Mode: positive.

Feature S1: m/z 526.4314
89.0606 | 100
133.0864 | 55
327.2023 | 25 (C14H31O8+)
109.1019 | 17 (C8H13+)
177.1130 | 13
95.0864 | 13 (C7H11+)
123.0811 | 12
69.0710 | 9 (C5H9+)
57.0710 | 9 (C4H9+)
123.1176 | 9
83.0865 | 8 (C6H11+)
81.0709 | 8 (C6H9+)
97.0658 | 8 (C6H9O+)
121.1017 | 7
137.0967 | 7
107.0863 | 6 (C8H11+)
113.0603 | 6 (C6H9O2+)
145.1228 | 6 (C8H17O2+)
97.1020 | 6 (C7H13+)
125.0966 | 5
71.0866 | 5 (C5H11+)
99.0448 | 5 (C5H7O2+)
107.0709 | 5 (C4H11O3+)
119.0863 | 4 (C9H11+)
85.1020 | 4 (C6H13+)
Call: Ion C27H60NO8+, likely [M+NH4]+ of C27H56O8; structure open. It comes off at 12.4 min.
Possible structures for C27H56O8 [M+NH4]+ (probability): CCCCCCCCCCCCCOCCOCCOCCOCCOCCOCCOCCO 0.27 | CC(C)CCCCCCCCCCOCCOCCOCCOCCOCCOCCOCCO 0.06 | none of these 0.67

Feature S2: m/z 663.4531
495.2677 | 100 (C30H40O4P+)
439.2047 | 64 (C26H32O4P+)
551.3304 | 51 (C34H48O4P+)
383.1418 | 42 (C22H24O4P+)
607.3928 | 32 (C38H56O4P+ loss of C4H8)
327.0789 | 22 (C18H16O4P+)
496.2708 | 17
57.0705 | 14
552.3336 | 11
440.2081 | 9
663.4565 | 7 (C42H64O4P+ (precursor))
608.3964 | 7
55.0293 | 6
384.1452 | 5
Call: Tris(2,4-di-tert-butylphenyl)phosphate, C42H63O4P, [M+H]+, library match (level 2). SMILES CC(C)(C)c1ccc(OP(=O)(Oc2ccc(C(C)(C)C)cc2C(C)(C)C)Oc2ccc(C(C)(C)C)cc2C(C)(C)C)c(C(C)(C)C)c1. Belongs to Organic acids and derivatives / Organic phosphoric acids and derivatives. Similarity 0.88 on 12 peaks. It comes off at 12.4 min.

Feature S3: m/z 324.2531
324.2545 | 100 (C19H34NO3+ (precursor))
138.1282 | 80 (C9H16N+)
121.1019 | 38
95.0864 | 38 (C7H11+)
123.0811 | 29
109.1019 | 28 (C8H13+)
81.0709 | 24 (C6H9+)
97.0657 | 23 (C6H9O+)
69.0710 | 21 (C5H9+)
137.0966 | 17
67.0553 | 15 (C5H7+)
93.0708 | 15 (C7H9+)
107.0864 | 15 (C8H11+)
123.1174 | 14
83.0865 | 14 (C6H11+)
284.2956 | 13
55.0554 | 12 (C4H7+)
186.1495 | 12 (C10H20NO2+)
99.0813 | 12 (C6H11O+)
109.0657 | 12 (C7H9O+)
113.0605 | 11 (C6H9O2+)
119.0862 | 11 (C9H11+)
111.0813 | 11 (C7H11O+)
97.1021 | 10 (C7H13+)
125.0967 | 10
135.1172 | 9
154.1231 | 9 (C9H16NO+)
133.1018 | 9
101.0606 | 8 (C5H9O2+)
293.2123 | 8 (C18H29O3+ loss of CH5N)
85.0658 | 8 (C5H9O+)
57.0710 | 7 (C4H9+)
111.0448 | 7 (C6H7O2+)
131.0707 | 7 (C6H11O3+)
99.0449 | 7 (C5H7O2+)
149.1330 | 7 (C11H17+)
Call: Best ion formula, uncertain: C19H34NO3+. It comes off at 12.4 min.

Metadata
Listed for the study as a whole: Synechococcus, environmental samples
Instrument: Q Exactive
Run details: material: algal extract; method: Pos mode, MS2
Title: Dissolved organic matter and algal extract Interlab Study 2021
